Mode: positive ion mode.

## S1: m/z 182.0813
	70.0655   1.73
	87.0441   1.22
	91.0542   6.41 (C7H7+ (C2H5NO3 lost))
	95.0492   2.49 (C6H7O+ (C3H5NO2 lost))
	96.0445   1.22
	104.1070   2.75
	109.0762   3.50
	119.0493   23.63 (C8H7O+ (CH5NO2 lost))
	120.0526   2.22
	123.0442   38.79 (C7H7O2+ (C2H5NO lost))
	124.0476   3.24
	136.0760   100.00 (C8H10NO+ (CH2O2 lost))
	137.0795   10.52
	147.0442   18.46 (C9H7O2+ (H2O + NH3 lost))
	148.0477   2.29
	165.0548   39.75 (C9H9O3+ (NH3 lost))
	166.0585   5.13
	182.0802   8.87 (C9H12NO3+ (precursor))
What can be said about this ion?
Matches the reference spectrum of Tyrosine. Formula C9H11NO3, ion [M+H]+, structure O=C(O)C(N)Cc1ccc(O)cc1. Observed at 20 s.

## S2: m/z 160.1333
	58.0656   6.74 (C3H8N+ (C5H10O2 lost))
	60.0812   24.79 (C3H10N+ (C5H8O2 lost))
	70.0654   12.78 (C4H8N+ (C4H10O2 lost))
	72.0811   8.04 (C4H10N+ (C4H8O2 lost))
	84.0445   8.75 (C4H6NO+ (C4H12O lost))
	84.0809   11.72 (C5H10N+ (C3H8O2 lost))
	86.0965   8.31 (C5H12N+ (C3H6O2 lost))
	90.0550   4.90 (C3H8NO2+ (C5H10 lost))
	98.0601   5.84 (C5H8NO+ (C3H10O lost))
	101.0598   15.39 (C5H9O2+ (C3H9N lost))
	102.0551   7.31 (C4H8NO2+ (C4H10 lost))
	113.0710   4.52
	116.0707   10.34 (C5H10NO2+ (C3H8 lost))
	130.0865   5.98 (C6H12NO2+ (C2H6 lost))
	133.0348   11.43
	142.0866   4.20
	144.1021   6.79 (C7H14NO2+ (CH4 lost))
	160.1332   100.00 (C8H18NO2+ (precursor))
Annotation?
Composition C8H18NO2+; not identified further. (p = 1.00). Observed at 21 s.

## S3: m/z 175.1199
	60.0561   62.89
	70.0654   100.00 (C4H8N+ (C2H7N3O2 lost))
	71.0687   4.94
	72.0810   38.43 (C4H10N+ (C2H5N3O2 lost))
	98.0601   4.48 (C5H8NO+ (CH7N3O lost))
	112.0870   8.07 (C5H10N3+ (CH5NO2 lost))
	113.0710   22.17 (C5H9N2O+ (CH6N2O lost))
	114.0551   4.85
	115.0867   10.08 (C5H11N2O+ (CH4N2O lost))
	116.0707   68.55 (C5H10NO2+ (CH5N3 lost))
	118.0863   19.23
	129.1023   21.72
	130.0976   22.46 (C5H12N3O+ (CH3NO lost))
	130.1228   6.06
	157.1085   4.93 (C6H13N4O+ (H2O lost))
	158.0924   19.41 (C6H12N3O2+ (NH3 lost))
	159.0764   33.91
	175.1191   73.68 (C6H15N4O2+ (precursor))
Which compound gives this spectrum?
[M+H]+ of C6H14N4O2. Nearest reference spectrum Arginine, N=C(N)NCCCC(N)C(=O)O; the fit is partial, so an isomer is as likely. Observed at 28 s.

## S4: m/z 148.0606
	56.0499   10.44 (C3H6N+ (C2H4O4 lost))
	61.0111   2.84
	79.0544   2.65
	84.0445   100.00 (C4H6NO+ (CH2O2 + H2O lost))
	84.0808   33.25
	85.0284   2.28
	85.0477   6.35
	85.0841   3.34
	102.0550   32.47 (C4H8NO2+ (CH2O2 lost))
	103.0537   6.27
	104.0528   9.99
	107.0492   4.01
	130.0501   33.23 (C5H8NO3+ (H2O lost))
	130.0865   13.71
	131.0540   3.07
	131.0900   1.96
	133.0319   7.25
	148.0605   6.11 (C5H10NO4+ (precursor))
Annotation?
[M+H]+ of C5H9NO4: glutamic acid, NC(CCC(=O)O)C(=O)O. (p = 0.99). Observed at 29 s.
Ranked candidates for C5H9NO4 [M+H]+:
- glutamic acid, NC(CCC(=O)O)C(=O)O, p=0.99
- something else, p=0.01

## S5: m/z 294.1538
	84.0808   18.64 (C5H10N+)
	86.0964   34.38 (C5H12N+)
	88.0393   18.76 (C3H6NO2+)
	120.0809   48.63 (C8H10N+ (C4H14O7 lost))
	130.0500   6.22 (C5H8NO3+ (C7H16O4 lost))
	132.1021   20.98 (C6H14NO2+ (C6H10O5 lost))
	144.1020   13.98 (C7H14NO2+ (C5H10O5 lost))
	147.0765   8.64
	164.1070   9.64 (C10H14NO+ (C2H10O6 lost))
	210.1125   30.40 (C11H16NO3+ (CH8O4 lost))
	212.1284   7.92 (C11H18NO3+ (CH6O4 lost))
	230.1385   56.35 (C11H20NO4+ (CH2O2 + H2O lost))
	231.1418   8.58
	248.1490   13.18 (C11H22NO5+ (CH2O2 lost))
	258.1331   49.73 (C12H20NO5+ (2 H2O lost))
	259.1363   8.92
	276.1434   100.00 (C12H22NO6+ (H2O lost))
	277.1465   18.16
Best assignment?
C12H24NO7+; most likely C12H23NO7 as [M+H]+. No structure assigned. (p = 0.94). Observed at 32 s.
Ranked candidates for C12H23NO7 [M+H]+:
- CC(C)CC(NC(C=O)C(O)C(O)C(O)CO)C(=O)O, p=0.07
- CC(C)CC(NCC(=O)C(O)C(O)C(O)CO)C(=O)O, p=0.06
- something else, p=0.87

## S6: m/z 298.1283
	91.0541   14.29 (C7H7+)
	120.0809   49.71 (C8H10N+ (C6H10O6 lost))
	131.0579   20.51
	132.0809   33.91 (C9H10N+ (C5H10O6 lost))
	136.0619   21.53 (C4H10NO4+ (C10H10O2 lost))
	156.0807   12.35 (C11H10N+ (C3H10O6 lost))
	166.0723   18.35 (C5H12NO5+ (C9H8O lost))
	166.0863   14.00 (C9H12NO2+ (C5H8O4 lost))
	178.0863   15.00 (C10H12NO2+ (C4H8O4 lost))
	198.0915   13.73 (C13H12NO+ (CH8O5 lost))
	216.1018   17.19 (C13H14NO2+ (CH6O4 lost))
	234.1122   99.56 (C13H16NO3+ (CH2O2 + H2O lost))
	235.1157   16.41
	252.1228   14.27 (C13H18NO4+ (CH2O2 lost))
	262.1068   70.36 (C14H16NO4+ (2 H2O lost))
	263.1103   14.29
	280.1172   100.00 (C14H18NO5+ (H2O lost))
	281.1206   21.79
Best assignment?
C14H20NO6+; most likely C14H19NO6 as [M+H]+. No structure assigned. Likely class: Carboxylic acids and derivatives. (p = 0.96). Observed at 32 s.
Ranked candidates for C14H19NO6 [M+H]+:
- O=C(O)C(Cc1ccccc1)NCC1(O)OCC(O)C1O, p=0.24
- O=C(O)C(Cc1ccccc1)NCC(=O)C(O)C(O)CO, p=0.19
- something else, p=0.57

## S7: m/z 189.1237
	72.0810   1.52
	75.0555   1.98
	84.0808   1.24
	86.0965   100.00 (C5H12N+ (C3H5NO3 lost))
	87.0997   6.81
	132.1021   65.58 (C6H14NO2+ (C2H3NO lost))
	133.1056   5.34
	143.1180   43.60 (C7H15N2O+ (CH2O2 lost))
	144.1218   4.01
	146.0599   1.16
	189.1235   3.11 (C8H17N2O3+ (precursor))
Annotation?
Composition C8H17N2O3+; not identified further. Likely class: Carboxylic acids and derivatives. (p = 1.00). Observed at 43 s.

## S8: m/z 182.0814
	91.0542   7.08 (C7H7+ (C2H5NO3 lost))
	95.0492   2.60 (C6H7O+ (C3H5NO2 lost))
	104.1070   1.61
	113.9638   18.27
	119.0493   22.40 (C8H7O+ (CH5NO2 lost))
	120.0526   2.12
	123.0442   37.08 (C7H7O2+ (C2H5NO lost))
	124.0476   3.41
	131.9744   10.31
	136.0760   100.00 (C8H10NO+ (CH2O2 lost))
	137.0795   11.07
	141.9586   3.33
	147.0442   18.53 (C9H7O2+ (H2O + NH3 lost))
	148.0476   2.25
	159.9691   4.83
	165.0547   40.16 (C9H9O3+ (NH3 lost))
	166.0589   5.51
	182.0807   4.74 (C9H12NO3+ (precursor))
Which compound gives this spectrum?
[M+H]+, C9H11NO3, NC(Cc1ccc(O)cc1)C(=O)O, Tyrosine [level 2]. Observed at 48 s.

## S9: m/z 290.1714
	60.0449   12.03 (C2H6NO+)
	70.0654   23.24 (C4H8N+)
	72.0810   23.84 (C4H10N+)
	74.0603   26.10 (C3H8NO+)
	84.0809   28.66 (C5H10N+)
	86.0601   20.98 (C4H8NO+)
	86.0965   100.00 (C5H12N+)
	113.0710   18.70 (C5H9N2O+ (C7H15NO4 lost))
	118.0865   11.20 (C5H12NO2+ (C7H12N2O3 lost))
	131.0817   71.48 (C5H11N2O2+ (C7H13NO3 lost))
	132.0658   14.43 (C5H10NO3+ (C7H14N2O2 lost))
	132.1021   39.11 (C6H14NO2+ (C6H10N2O3 lost))
	143.1181   31.67 (C7H15N2O+ (C5H9NO4 lost))
	157.1337   12.13 (C8H17N2O+ (C4H7NO4 lost))
	159.0785   52.64
	159.0935   17.44
	173.1287   14.18 (C8H17N2O2+ (C4H7NO3 lost))
	272.1600   11.32 (C12H22N3O4+ (H2O lost))
What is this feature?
C12H24N3O5+; most likely C12H23N3O5 as [M+H]+. No structure assigned. Likely class: Carboxylic acids and derivatives. (p = 0.96). Observed at 48 s.
Ranked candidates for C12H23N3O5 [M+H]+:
- Thr-Gly-Leu, CC(C)CC(NC(=O)CNC(=O)C(N)C(C)O)C(=O)O, p=0.29
- Thr-Gly-Ile, CCC(C)C(NC(=O)CNC(=O)C(N)C(C)O)C(=O)O, p=0.13
- something else, p=0.58

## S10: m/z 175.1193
	60.0561   64.70
	70.0654   100.00 (C4H8N+ (C2H7N3O2 lost))
	71.0687   4.30
	72.0810   12.13 (C4H10N+ (C2H5N3O2 lost))
	84.0808   3.18
	112.0870   7.40 (C5H10N3+ (CH5NO2 lost))
	113.0710   23.19 (C5H9N2O+ (CH6N2O lost))
	114.0550   4.48
	115.0867   8.90 (C5H11N2O+ (CH4N2O lost))
	116.0707   68.41 (C5H10NO2+ (CH5N3 lost))
	117.0742   4.50
	120.0809   4.58
	128.9510   3.02
	130.0976   23.43 (C5H12N3O+ (CH3NO lost))
	157.1084   4.96 (C6H13N4O+ (H2O lost))
	158.0924   19.69 (C6H12N3O2+ (NH3 lost))
	159.0764   34.20
	175.1191   82.32 (C6H15N4O2+ (precursor))
What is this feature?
C6H14N4O2, seen as [M+H]+. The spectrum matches Arginine, N=C(N)NCCCC(N)C(=O)O (MSI level 2). Observed at 50 s.

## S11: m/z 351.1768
	70.0655   16.74 (C4H8N+)
	72.0446   16.65 (C3H6NO+)
	72.0810   21.22 (C4H10N+)
	84.0808   18.43 (C5H10N+)
	85.0285   17.31 (C4H5O2+)
	86.0965   92.77 (C5H12N+)
	120.0809   48.63 (C8H10N+)
	128.1071   20.20 (C7H14NO+)
	132.1021   100.00 (C6H14NO2+)
	136.0759   16.47 (C8H10NO+)
	143.1180   62.60 (C7H15N2O+)
	167.1178   16.49 (C9H15N2O+ (C5H12O7 lost))
	177.1023   19.89 (C10H13N2O+ (C4H14O7 lost))
	185.1286   44.73 (C9H17N2O2+ (C5H10O6 lost))
	189.1235   68.51 (C8H17N2O3+ (C6H10O5 lost))
	221.1282   19.31 (C12H17N2O2+ (C2H10O6 lost))
	231.1338   97.61 (C10H19N2O4+ (C4H8O4 lost))
	267.1334   49.98 (C13H19N2O4+ (CH8O4 lost))
What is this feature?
C14H27N2O8+; most likely C14H26N2O8 as [M+H]+. No structure assigned. (p = 0.99). Observed at 50 s.

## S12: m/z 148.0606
	56.0499   9.99 (C3H6N+ (C2H4O4 lost))
	61.0111   2.24
	84.0445   100.00 (C4H6NO+ (CH2O2 + H2O lost))
	84.0808   32.10
	85.0284   2.41
	85.0477   5.83
	85.0841   2.97
	102.0550   33.30 (C4H8NO2+ (CH2O2 lost))
	103.0533   3.53
	104.0528   10.64
	107.0492   2.89
	121.0649   1.98
	121.9662   2.28
	130.0501   33.74 (C5H8NO3+ (H2O lost))
	130.0864   14.21
	131.0538   3.40
	133.0319   7.57
	148.0605   6.19 (C5H10NO4+ (precursor))
Which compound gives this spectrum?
[M+H]+ of C5H9NO4: glutamic acid, NC(CCC(=O)O)C(=O)O. Likely class: Carboxylic acids and derivatives. (p = 0.99). Observed at 51 s.
Ranked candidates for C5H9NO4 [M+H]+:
- glutamic acid, NC(CCC(=O)O)C(=O)O, p=0.99
- something else, p=0.01

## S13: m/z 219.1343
	56.0499   11.38 (C3H6N+ (C6H13NO4 lost))
	60.0448   97.71 (C2H6NO+ (C7H13NO3 lost))
	70.0655   12.26 (C4H8N+ (C5H11NO4 lost))
	72.0811   50.54 (C4H10N+ (C5H9NO4 lost))
	74.0603   43.14 (C3H8NO+ (C6H11NO3 lost))
	84.0808   20.43 (C5H10N+ (C4H9NO4 lost))
	86.0965   100.00 (C5H12N+ (C4H7NO4 lost))
	87.1006   8.29
	90.0550   29.79 (C3H8NO2+ (C6H11NO2 lost))
	102.0550   9.95 (C4H8NO2+ (C5H11NO2 lost))
	114.0663   11.68
	120.0809   10.00 (C8H10N+ (CH9NO4 lost))
	132.1021   84.08 (C6H14NO2+ (C3H5NO2 lost))
	173.1285   62.84 (C8H17N2O2+ (CH2O2 lost))
	175.0870   9.76
	201.1269   11.86
	202.1090   11.52 (C9H16NO4+ (NH3 lost))
	219.1370   22.23
Which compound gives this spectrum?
Composition C9H19N2O4+; not identified further. May be an in-source fragment. (p = 1.00). Observed at 53 s.

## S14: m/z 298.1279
	70.0639   14.70 (C4H8N+)
	86.0948   20.61
	120.0791   39.06
	131.0562   21.02
	132.0791   18.53
	166.0862   12.73 (C9H12NO2+ (C5H8O4 lost))
	192.0293   25.24
	194.0814   12.26 (C10H12NO3+ (C4H8O3 lost))
	216.1014   12.08 (C13H14NO2+ (CH6O4 lost))
	222.0761   23.51 (C11H12NO4+ (C3H8O2 lost))
	234.1123   93.60 (C13H16NO3+ (CH2O2 + H2O lost))
	235.1158   14.18
	252.1222   14.98 (C13H18NO4+ (CH2O2 lost))
	262.0703   22.57
	262.1064   51.27 (C14H16NO4+ (2 H2O lost))
	264.0860   21.02 (C13H14NO5+ (CH6O lost))
	280.1172   100.00 (C14H18NO5+ (H2O lost))
	281.1210   22.24
What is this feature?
C14H20NO6+; most likely C14H19NO6 as [M+H]+. No structure assigned. Likely class: Carboxylic acids and derivatives. (p = 0.92). Observed at 53 s.
Ranked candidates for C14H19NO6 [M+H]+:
- O=C(O)C(Cc1ccccc1)NCC1(O)OCC(O)C1O, p=0.24
- O=C(O)C(Cc1ccccc1)NCC(=O)C(O)C(O)CO, p=0.19
- something else, p=0.57

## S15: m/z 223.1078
	84.0809   2.58
	86.0965   2.63
	108.0445   3.11
	120.0809   100.00 (C8H10N+ phenylalanine immonium)
	121.0843   9.72
	131.0493   2.03 (C9H7O+ (C2H8N2O2 lost))
	134.0601   1.23
	149.0598   1.94 (C9H9O2+ (C2H6N2O lost))
	155.9748   2.35
	166.0863   58.30 (C9H12NO2+ (C2H3NO lost))
	167.0898   7.49
	177.1023   19.90 (C10H13N2O+ (CH2O2 lost))
	178.0499   1.53
	178.1055   3.00
	178.1225   1.55
	200.9728   1.35
	207.1132   2.54
	223.1082   3.59 (C11H15N2O3+ (precursor))
What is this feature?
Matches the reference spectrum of Glycyl-L-phenylalanine. Formula C11H14N2O3, ion [M+H]+, structure NCC(=O)NC(Cc1ccccc1)C(=O)O. Observed at 54 s.

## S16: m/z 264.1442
	70.0654   20.04 (C4H8N+ (C7H14O6 lost))
	72.0811   13.88 (C4H10N+ (C7H12O6 lost))
	84.0809   18.77 (C5H10N+ (C6H12O6 lost))
	86.0965   100.00 (C5H12N+ (C6H10O6 lost))
	116.0707   9.41 (C5H10NO2+ (C6H12O4 lost))
	120.0809   14.72 (C8H10N+ (C3H12O6 lost))
	122.0714   28.71
	129.1026   9.66
	131.0596   13.12
	158.9988   9.39
	177.0074   8.80
	182.1300   39.11
	200.1284   76.90 (C10H18NO3+ (CH2O2 + H2O lost))
	201.1323   9.83
	218.1390   22.02 (C10H20NO4+ (CH2O2 lost))
	228.1232   35.52 (C11H18NO4+ (2 H2O lost))
	246.1335   58.15 (C11H20NO5+ (H2O lost))
	247.1371   11.60
Which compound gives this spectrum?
C11H22NO6+; most likely C11H21NO6 as [M+H]+. No structure assigned. (p = 0.97). Observed at 55 s.
Ranked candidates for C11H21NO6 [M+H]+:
- CCC(C)C(N)C(=O)OCC(O)C(O)C(O)C=O, p=0.07
- CCC(C)C(NC(=O)C(O)C(O)C(C)O)C(=O)O (in silico), p=0.04
- something else, p=0.89

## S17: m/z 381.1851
	60.0453   32.98 (C2H6NO+)
	70.0654   51.76 (C4H8N+)
	72.0810   32.23 (C4H10N+)
	74.0604   23.69 (C3H8NO+)
	84.0445   26.56 (C4H6NO+)
	84.0808   26.42 (C5H10N+)
	86.0965   84.52 (C5H12N+)
	102.0550   55.66 (C4H8NO2+)
	116.0708   23.47 (C5H10NO2+)
	120.0809   100.00 (C8H10N+)
	132.1021   56.54 (C6H14NO2+)
	136.0760   55.52 (C8H10NO+)
	173.1285   59.23 (C8H17N2O2+)
	197.1291   33.81 (C10H17N2O2+ (C5H12O7 lost))
	219.1337   69.19 (C9H19N2O4+ (C6H10O5 lost))
	243.1335   41.36 (C11H19N2O4+ (C4H10O5 lost))
	249.1234   32.06 (C13H17N2O3+ (C2H12O6 lost))
	261.1444   41.75 (C11H21N2O5+ (C4H8O4 lost))
What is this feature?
C15H29N2O9+; most likely C15H28N2O9 as [M+H]+. No structure assigned. (p = 0.97). Observed at 55 s.

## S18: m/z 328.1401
	70.0654   100.00 (C4H8N+)
	72.0810   51.46 (C4H10N+)
	84.0809   45.48 (C5H10N+)
	86.0965   66.46 (C5H12N+)
	110.0713   30.00
	116.0708   48.41 (C5H10NO2+)
	120.0810   36.82 (C8H10N+)
	129.1024   14.47
	130.0865   13.37 (C6H12NO2+ (C9H10O5 lost))
	132.0811   15.52 (C9H10N+ (C6H12O7 lost))
	156.0769   17.48
	166.0865   20.15 (C9H12NO2+ (C6H10O5 lost))
	186.1239   19.07
	217.1180   27.88
	244.0963   15.17 (C14H14NO3+ (CH8O4 lost))
	264.1269   20.94
	292.1172   30.86 (C15H18NO5+ (2 H2O lost))
	310.1279   49.29 (C15H20NO6+ (H2O lost))
Best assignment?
C15H22NO7+; most likely C15H21NO7 as [M+H]+. No structure assigned. (p = 0.95). Observed at 55 s.

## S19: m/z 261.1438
	70.0654   5.44
	72.0811   4.46
	84.0445   19.92 (C4H6NO+ (C7H15NO4 lost))
	84.0809   8.12
	86.0965   100.00 (C5H12N+ (C6H9NO5 lost))
	87.0998   5.18
	101.0710   5.69
	102.0550   6.27 (C4H8NO2+ (C7H13NO3 lost))
	120.0809   5.47
	129.0659   4.43
	130.0501   7.91 (C5H8NO3+ (C6H13NO2 lost))
	132.1021   37.16 (C6H14NO2+ (C5H7NO3 lost))
	148.0604   4.35
	197.1291   9.77
	198.1154   6.57
	242.1498   6.01
	243.1331   5.90 (C11H19N2O4+ (H2O lost))
	261.1457   6.91 (C11H21N2O5+ (precursor))
Identity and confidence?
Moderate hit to gamma-Glutamylleucine, CC(C)CC(NC(=O)CCC(N)C(=O)O)C(=O)O; C11H20N2O5 as [M+H]+. The formula is firmer than the structure. Could also be Leu-Glu (CC(C)CC(N)C(=O)NC(CCC(=O)O)C(=O)O). Possibly an in-source product of S17. Observed at 58 s.

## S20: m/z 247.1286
	70.0291   8.01 (C3H4NO+ (C7H15NO4 lost))
	70.0654   16.02 (C4H8N+ (C6H11NO5 lost))
	72.0811   12.92 (C4H10N+ (C6H9NO5 lost))
	84.0808   9.34 (C5H10N+ (C5H9NO5 lost))
	86.0965   100.00 (C5H12N+ (C5H7NO5 lost))
	87.0553   7.32 (C3H7N2O+ (C7H12O4 lost))
	87.0998   6.50
	88.0392   7.75 (C3H6NO2+ (C7H13NO3 lost))
	116.0707   7.89 (C5H10NO2+ (C5H9NO3 lost))
	120.0809   6.40 (C8H10N+ (C2H9NO5 lost))
	132.1021   24.73 (C6H14NO2+ (C4H5NO3 lost))
	134.0813   21.88 (C5H12NO3+ (C5H7NO2 lost))
	141.1024   8.48 (C7H13N2O+ (C3H6O4 lost))
	166.0861   8.50 (C9H12NO2+ (CH7NO3 lost))
	201.1236   22.44 (C9H17N2O3+ (CH2O2 lost))
	202.0871   7.23
	212.0916   7.14 (C10H14NO4+ (H2O + NH3 lost))
	230.1034   16.64 (C10H16NO5+ (NH3 lost))
What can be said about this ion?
C10H19N2O5+; most likely C10H18N2O5 as [M+H]+. No structure assigned. (p = 0.99). Observed at 58 s.
Ranked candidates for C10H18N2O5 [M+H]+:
- Asp-Ile, CCC(C)C(NC(=O)C(N)CC(=O)O)C(=O)O, p=0.34
- aspartylleucine, CC(C)CC(NC(=O)C(N)CC(=O)O)C(=O)O, p=0.11
- something else, p=0.55

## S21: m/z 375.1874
	70.0655   15.88 (C4H8N+)
	72.0811   24.50 (C4H10N+)
	84.0445   46.90 (C4H6NO+)
	84.0809   12.06 (C5H10N+)
	86.0965   100.00 (C5H12N+)
	102.0550   23.65 (C4H8NO2+)
	116.0708   12.24 (C5H10NO2+)
	127.0518   9.45
	132.1022   39.26 (C6H14NO2+)
	173.0562   9.21 (C6H9N2O4+)
	181.0610   16.82 (C8H9N2O3+ (C7H18N2O4 lost))
	199.0719   11.93 (C8H11N2O4+ (C7H16N2O3 lost))
	203.1389   13.31 (C9H19N2O3+ (C6H8N2O4 lost))
	209.0560   10.68
	216.0981   10.41 (C8H14N3O4+ (C7H13NO3 lost))
	226.0822   24.60 (C9H12N3O4+ (C6H15NO3 lost))
	244.0922   20.81 (C9H14N3O5+ (C6H13NO2 lost))
	294.1438   23.16 (C14H20N3O4+ (CH7NO3 lost))
What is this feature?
C15H27N4O7+; most likely C15H26N4O7 as [M+H]+. No structure assigned. (p = 0.96). Observed at 59 s.
Ranked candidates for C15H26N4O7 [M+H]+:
- Asn-Glu-Ile, CCC(C)C(NC(=O)C(CCC(=O)O)NC(=O)C(N)CC(N)=O)C(=O)O, p=0.09
- Asn-Glu-Leu, CC(C)CC(NC(=O)C(CCC(=O)O)NC(=O)C(N)CC(N)=O)C(=O)O, p=0.06
- something else, p=0.85

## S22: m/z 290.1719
	60.0454   13.70 (C2H6NO+)
	70.0662   22.25 (C4H8N+)
	72.0818   25.88 (C4H10N+)
	74.0611   46.63 (C3H8NO+)
	84.0455   15.45 (C4H6NO+)
	84.0818   27.32 (C5H10N+)
	86.0611   18.75 (C4H8NO+)
	86.0975   100.00 (C5H12N+)
	110.0729   12.15
	113.0726   14.76
	130.0882   11.14
	131.0835   57.03
	132.0676   21.85
	132.1040   46.73
	143.1203   43.09
	159.0789   65.58
	173.1290   14.72 (C8H17N2O2+ (C4H7NO3 lost))
	189.1268   25.61
What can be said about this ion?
C12H24N3O5+; most likely C12H23N3O5 as [M+H]+. No structure assigned. (p = 0.98). Observed at 60 s.
Ranked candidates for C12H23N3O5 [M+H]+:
- Thr-Gly-Leu, CC(C)CC(NC(=O)CNC(=O)C(N)C(C)O)C(=O)O, p=0.29
- Thr-Gly-Ile, CCC(C)C(NC(=O)CNC(=O)C(N)C(C)O)C(=O)O, p=0.13
- something else, p=0.58

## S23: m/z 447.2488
	70.0653   6.83 (C4H8N+)
	72.0810   67.68 (C4H10N+)
	84.0445   5.95 (C4H6NO+)
	84.0809   5.70 (C5H10N+)
	86.0965   100.00 (C5H12N+)
	87.0998   7.07
	102.0549   12.11 (C4H8NO2+)
	106.0500   6.28 (C3H8NO3+)
	144.0811   6.34 (C10H10N+)
	187.1447   5.43 (C9H19N2O2+)
	188.0710   11.84 (C11H10NO2+)
	201.1236   45.14 (C9H17N2O3+)
	202.1268   6.00
	215.1387   8.65 (C10H19N2O3+)
	219.1340   31.74 (C9H19N2O4+)
	229.1182   63.62 (C10H17N2O4+)
	230.0769   14.54 (C8H12N3O5+)
	230.1218   7.67
Which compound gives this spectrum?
C19H35N4O8+; most likely C19H34N4O8 as [M+H]+. No structure assigned. (p = 0.97). Observed at 60 s.
Ranked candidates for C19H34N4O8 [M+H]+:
- CCC(C)C(NC(=O)C(CCC(=O)O)NC(=O)C(N)C(C)C)C(=O)NC(CO)C(=O)O (in silico), p=0.16
- something else, p=0.84

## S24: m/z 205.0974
	118.0652   8.47 (C8H8N+ (C3H5NO2 lost))
	132.0810   4.59 (C9H10N+ (C2H3NO2 lost))
	144.0810   12.37 (C10H10N+ (CH3NO2 lost))
	145.0844   1.63
	146.0602   76.86 (C9H8NO+ (C2H5NO lost))
	147.0636   8.73
	159.0916   8.58 (C10H11N2+ (CH2O2 lost))
	170.0600   4.20 (C11H8NO+ (H2O + NH3 lost))
	188.0708   100.00 (C11H10NO2+ (NH3 lost))
	189.0741   16.92
	205.0973   1.24 (C11H13N2O2+ (precursor))
What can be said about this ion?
Level 2: Tryptophan | C11H12N2O2 | [M+H]+ | NC(Cc1c[nH]c2ccccc12)C(=O)O The spectrum does not separate it from O=C(O)CNCc1c[nH]c2ccccc12. Observed at 63 s.

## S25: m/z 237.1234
	70.0655   5.05 (C4H8N+ (C8H9NO3 lost))
	72.0811   21.94 (C4H10N+ (C8H7NO3 lost))
	84.0808   8.04 (C5H10N+ (C7H7NO3 lost))
	86.0965   10.97 (C5H12N+ (C7H5NO3 lost))
	120.0810   100.00 (C8H10N+ (C4H7NO3 lost))
	121.0844   8.26
	132.0810   11.49 (C9H10N+ (C3H7NO3 lost))
	142.0501   4.37 (C6H8NO3+ (C6H9N lost))
	149.0599   12.84 (C9H9O2+ (C3H8N2O lost))
	166.0864   100.00 (C9H12NO2+ (C3H5NO lost))
	167.0899   12.72
	191.1174   6.12 (C11H15N2O+ (CH2O2 lost))
	192.0657   18.35 (C10H10NO3+ (C2H7N lost))
	192.1021   25.34 (C11H14NO2+ (CH3NO lost))
	196.1447   9.36
	220.1330   24.95
	221.1368   5.32
	237.1234   7.78 (C12H17N2O3+ (precursor))
Which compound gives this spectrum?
Composition C12H17N2O3+; not identified further. (p = 1.00). Observed at 64 s.
Ranked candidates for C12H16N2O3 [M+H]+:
- Ala-phe, CC(N)C(=O)NC(Cc1ccccc1)C(=O)O, p=0.29
- 2-(ethylcarbamoylamino)-3-phenylpropanoic acid, CCNC(=O)NC(Cc1ccccc1)C(=O)O, p=0.08
- beta-Ala-Phe, NCCC(=O)NC(Cc1ccccc1)C(=O)O, p=0.03
- something else, p=0.60

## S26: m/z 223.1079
	120.0809   100.00 (C8H10N+ phenylalanine immonium)
	121.0843   10.14
	131.0494   1.78 (C9H7O+ (C2H8N2O2 lost))
	149.0599   2.26 (C9H9O2+ (C2H6N2O lost))
	166.0863   59.77 (C9H12NO2+ (C2H3NO lost))
	167.0898   7.79
	177.1023   20.90 (C10H13N2O+ (CH2O2 lost))
	178.1060   2.91
	207.1130   2.66
	223.1077   3.18 (C11H15N2O3+ (precursor))
Which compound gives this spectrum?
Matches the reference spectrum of Glycyl-L-phenylalanine. Formula C11H14N2O3, ion [M+H]+, structure NCC(=O)NC(Cc1ccccc1)C(=O)O. Observed at 65 s.

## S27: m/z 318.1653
	70.0655   18.02 (C4H8N+)
	72.0811   33.08 (C4H10N+)
	74.0603   13.02 (C3H8NO+)
	84.0445   13.87 (C4H6NO+)
	84.0809   11.65 (C5H10N+)
	86.0965   97.95 (C5H12N+)
	88.0394   10.25 (C3H6NO2+)
	110.0714   10.17 (C5H8N3+)
	116.0707   12.08 (C5H10NO2+)
	132.1021   51.56 (C6H14NO2+ (C7H10N2O4 lost))
	141.0661   38.38 (C6H9N2O2+ (C7H15NO4 lost))
	143.1180   19.73 (C7H15N2O+ (C6H9NO5 lost))
	159.0765   100.00 (C6H11N2O3+ (C7H13NO3 lost))
	160.0799   8.61
	173.1286   16.48 (C8H17N2O2+ (C5H7NO4 lost))
	187.0716   46.92 (C7H11N2O4+ (C6H13NO2 lost))
	187.1443   16.15 (C9H19N2O2+ (C4H5NO4 lost))
	201.1237   12.78 (C9H17N2O3+ (C4H7NO3 lost))
Annotation?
C13H24N3O6+; most likely C13H23N3O6 as [M+H]+. No structure assigned. (p = 0.94). Observed at 65 s.

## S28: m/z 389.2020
	70.0654   16.86 (C4H8N+)
	72.0810   22.60 (C4H10N+)
	84.0445   65.62 (C4H6NO+)
	84.0809   15.86 (C5H10N+)
	86.0965   100.00 (C5H12N+)
	102.0550   28.59 (C4H8NO2+)
	120.0809   22.51 (C8H10N+)
	129.0660   41.46 (C5H9N2O2+)
	132.1021   76.42 (C6H14NO2+)
	149.0235   81.25 (C8H5O3+)
	195.0766   17.47 (C9H11N2O3+ (C7H18N2O4 lost))
	212.1033   36.87 (C9H14N3O3+ (C7H15NO4 lost))
	240.0980   41.11 (C10H14N3O4+ (C6H15NO3 lost))
	241.0852   16.31
	243.1335   16.76 (C11H19N2O4+ (C5H10N2O3 lost))
	307.1647   18.66
	355.1874   18.62
	371.1925   20.70 (C16H27N4O6+ (H2O lost))
Identity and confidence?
C16H29N4O7+; most likely C16H28N4O7 as [M+H]+. No structure assigned. (p = 0.98). Observed at 66 s.
Ranked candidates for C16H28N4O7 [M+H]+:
- Glu-Gln-Leu, CC(C)CC(NC(=O)C(CCC(N)=O)NC(=O)C(N)CCC(=O)O)C(=O)O, p=0.18
- Gln-Glu-Leu, CC(C)CC(NC(=O)C(CCC(=O)O)NC(=O)C(N)CCC(N)=O)C(=O)O, p=0.06
- Glu-Gln-Ile, CCC(C)C(NC(=O)C(CCC(N)=O)NC(=O)C(N)CCC(=O)O)C(=O)O, p=0.04
- something else, p=0.72

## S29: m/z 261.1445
	69.0701   2.53
	70.0654   14.97
	72.0810   3.04
	84.0445   16.50 (C4H6NO+ (C7H15NO4 lost))
	84.0809   3.99
	86.0965   100.00 (C5H12N+ (C6H9NO5 lost))
	87.0998   3.69
	120.0808   3.57
	130.0501   7.32 (C5H8NO3+ (C6H13NO2 lost))
	132.1021   33.28 (C6H14NO2+ (C5H7NO3 lost))
	133.1058   2.54
	150.0584   5.91
	159.0917   2.48
	197.1287   3.09
	198.1130   6.53 (C10H16NO3+ (CH5NO2 lost))
	244.1176   5.14 (C11H18NO5+ (NH3 lost))
	245.0920   3.16
	261.1452   5.94 (C11H21N2O5+ (precursor))
What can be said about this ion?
[M+H]+ of C11H20N2O5. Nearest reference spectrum gamma-Glutamylleucine, CC(C)CC(NC(=O)CCC(N)C(=O)O)C(=O)O; the fit is partial, so an isomer is as likely. Observed at 68 s.

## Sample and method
Species: Mus musculus
Instrument: Q-Exactive
Preparation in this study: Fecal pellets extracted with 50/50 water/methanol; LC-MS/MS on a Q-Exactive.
Run details: genotype: LDLR knockout; medium: high-fat diet; setting: On counter; time: collection 1; extract: 50/50 water/methanol; latitude and longitude as deposited: 32.84 N, 117.26 W; material: feces; cage: 4; treatment: room air control; dose: 8 weeks
Project: Mouse Fecal Metabolites
